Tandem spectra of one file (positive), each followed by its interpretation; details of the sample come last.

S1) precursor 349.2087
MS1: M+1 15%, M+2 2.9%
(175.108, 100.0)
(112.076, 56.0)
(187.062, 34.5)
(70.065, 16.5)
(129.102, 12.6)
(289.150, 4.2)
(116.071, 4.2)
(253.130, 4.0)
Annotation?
Composition C14H29N4O6+; not identified further. Estimated probability 0.99. RT 487 s. CE 30.
Peaks:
70.065 C4H8N+
112.076 C6H10NO+
116.071 C5H10NO2+
129.102 C6H13N2O+
175.108 C7H15N2O3+
187.062 C9H7N4O+

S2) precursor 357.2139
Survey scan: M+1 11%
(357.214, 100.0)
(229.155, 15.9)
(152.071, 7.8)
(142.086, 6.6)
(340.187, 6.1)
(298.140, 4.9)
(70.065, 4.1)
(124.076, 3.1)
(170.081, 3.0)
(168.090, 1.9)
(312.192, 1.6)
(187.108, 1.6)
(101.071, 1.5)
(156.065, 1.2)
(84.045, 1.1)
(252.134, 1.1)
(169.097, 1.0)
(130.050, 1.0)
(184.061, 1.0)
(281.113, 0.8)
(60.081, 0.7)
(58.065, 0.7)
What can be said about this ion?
Tentative composition C16H29N4O5+. Estimated probability 0.87. RT 488 s. CE 30.
Peaks:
58.065 C3H8N+
60.081 C3H10N+
70.065 C4H8N+
84.045 C4H6NO+
101.071 C4H9N2O+
124.076 C7H10NO+
130.050 C5H8NO3+
142.086 C7H12NO2+
152.071 C8H10NO2+
156.065 C7H10NO3+
168.090 C8H12N2O2+•
169.097 C8H13N2O2+
170.081 C8H12NO3+
184.061 C8H10NO4+
187.108 C8H15N2O3+
229.155 C11H21N2O3+
252.134 C12H18N3O3+
298.140 C13H20N3O5+ (loss of C3H9N)
312.192 C15H26N3O4+ (loss of CH3NO)
340.187 C16H26N3O5+ (loss of NH3)
357.214 C16H29N4O5+ (precursor)

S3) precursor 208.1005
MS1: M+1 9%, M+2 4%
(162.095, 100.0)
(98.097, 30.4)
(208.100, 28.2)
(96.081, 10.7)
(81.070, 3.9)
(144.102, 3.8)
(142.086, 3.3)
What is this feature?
Ion C8H18NO3S+, likely [M+H]+ of C8H17NO3S; structure open. Estimated probability 1.00. RT 488 s. CE 30.
Peaks:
96.081 C6H10N+
98.097 C6H12N+
162.095 C7H16NOS+ (loss of CH2O2)
208.100 C8H18NO3S+ (precursor)
Candidates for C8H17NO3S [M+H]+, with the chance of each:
CS(=O)CCCCCC(N)C(=O)O (in silico): 0.09
N-hydroxytrihomomethionine, CSCCCCCC(NO)C(=O)O: 0.04
not listed: 0.87

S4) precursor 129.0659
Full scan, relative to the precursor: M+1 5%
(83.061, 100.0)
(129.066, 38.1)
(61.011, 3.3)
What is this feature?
Composition C5H9N2O2+; not identified further. Estimated probability 0.99. RT 489 s. CE 30.
Peaks:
83.061 C4H7N2+ (loss of CH2O2)
129.066 C5H9N2O2+ (precursor)

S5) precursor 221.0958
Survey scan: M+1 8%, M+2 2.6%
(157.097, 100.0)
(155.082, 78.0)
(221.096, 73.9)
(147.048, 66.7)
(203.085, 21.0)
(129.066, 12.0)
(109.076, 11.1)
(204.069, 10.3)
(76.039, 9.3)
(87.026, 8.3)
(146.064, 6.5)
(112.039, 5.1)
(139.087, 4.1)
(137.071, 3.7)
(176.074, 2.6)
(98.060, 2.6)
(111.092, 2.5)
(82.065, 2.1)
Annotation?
Ion C8H17N2O3S+, likely [M+H]+ of C8H16N2O3S; structure open. Estimated probability 0.87. RT 489 s. CE 30.
Peaks:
76.039 C2H6NO2+
87.026 C4H7S+
109.076 C6H9N2+
112.039 C5H6NO2+
129.066 C5H9N2O2+ (loss of C3H8OS)
139.087 C7H11N2O+ (loss of CH6O2S)
146.064 C6H12NOS+ (loss of C2H5NO2)
147.048 C6H11O2S+ (loss of C2H6N2O)
155.082 C7H11N2O2+ (loss of CH6OS)
157.097 C7H13N2O2+ (loss of CH4OS)
203.085 C8H15N2O2S+ (loss of H2O)
204.069 C8H14NO3S+ (loss of NH3)
221.096 C8H17N2O3S+ (precursor)

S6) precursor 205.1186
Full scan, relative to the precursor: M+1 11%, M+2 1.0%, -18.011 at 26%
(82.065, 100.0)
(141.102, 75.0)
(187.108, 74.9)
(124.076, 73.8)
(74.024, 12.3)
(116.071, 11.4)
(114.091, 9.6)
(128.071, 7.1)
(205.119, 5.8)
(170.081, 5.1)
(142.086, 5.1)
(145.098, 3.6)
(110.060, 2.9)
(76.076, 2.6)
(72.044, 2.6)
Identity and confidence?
Ion C8H17N2O4+, likely [M+H]+ of C8H16N2O4; structure open. Estimated probability 0.99. RT 489 s. CE 30.
Peaks:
74.024 C2H4NO2+
82.065 C5H8N+
114.091 C6H12NO+ (loss of C2H5NO3)
116.071 C5H10NO2+ (loss of C3H7NO2)
124.076 C7H10NO+ (loss of CH7NO3)
128.071 C6H10NO2+ (loss of C2H7NO2)
141.102 C7H13N2O+ (loss of CH2O2 + H2O)
142.086 C7H12NO2+ (loss of CH5NO2)
170.081 C8H12NO3+ (loss of H2O + NH3)
187.108 C8H15N2O3+ (loss of H2O)
205.119 C8H17N2O4+ (precursor)
Candidates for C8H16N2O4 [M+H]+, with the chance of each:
CC(=O)NCCC(O)CC(N)C(=O)O (in silico): 0.16
N6-Acetyl-5S-hydroxy-lysine, CC(=O)NCC(O)CCC(N)C(=O)O: 0.10
not listed: 0.74

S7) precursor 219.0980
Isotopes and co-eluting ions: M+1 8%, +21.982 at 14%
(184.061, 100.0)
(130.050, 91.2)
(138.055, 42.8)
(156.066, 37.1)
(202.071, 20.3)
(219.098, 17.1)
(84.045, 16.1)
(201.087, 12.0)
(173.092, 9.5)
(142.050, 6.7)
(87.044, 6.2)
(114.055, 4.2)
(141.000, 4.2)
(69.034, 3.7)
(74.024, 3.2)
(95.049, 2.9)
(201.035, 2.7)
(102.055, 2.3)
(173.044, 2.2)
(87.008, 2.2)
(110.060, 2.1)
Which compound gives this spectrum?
Ion C8H15N2O5+, likely [M+H]+ of C8H14N2O5; structure open. Likely class: Carboxylic acids and derivatives. Estimated probability 0.99. RT 489 s. CE 30.
Peaks:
84.045 C4H6NO+
87.044 C4H7O2+
114.055 C5H8NO2+
130.050 C5H8NO3+ (loss of C3H7NO2)
138.055 C7H8NO2+ (loss of CH7NO3)
142.050 C6H8NO3+ (loss of C2H7NO2)
156.066 C7H10NO3+ (loss of CH5NO2)
173.092 C7H13N2O3+ (loss of CH2O2)
184.061 C8H10NO4+ (loss of H2O + NH3)
201.087 C8H13N2O4+ (loss of H2O)
202.071 C8H12NO5+ (loss of NH3)
219.098 C8H15N2O5+ (precursor)

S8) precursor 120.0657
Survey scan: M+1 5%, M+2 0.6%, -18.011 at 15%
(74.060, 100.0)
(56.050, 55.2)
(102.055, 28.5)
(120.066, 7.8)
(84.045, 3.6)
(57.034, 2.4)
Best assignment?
Composition C4H10NO3+; not identified further. Estimated probability 1.00. RT 489 s. CE 30.
Peaks:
56.050 C3H6N+ (loss of CH2O2 + H2O)
74.060 C3H8NO+ (loss of CH2O2)
102.055 C4H8NO2+ (loss of H2O)
120.066 C4H10NO3+ (precursor)

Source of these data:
Source: Arabidopsis thaliana
MS platform: Thermo Q Exactive HF hybrid Orbitrap
Method: HILIC amide, positive mode
Material: plant tissue
Project: Arabidopsis Nit1 knockout metabolomics
Accession: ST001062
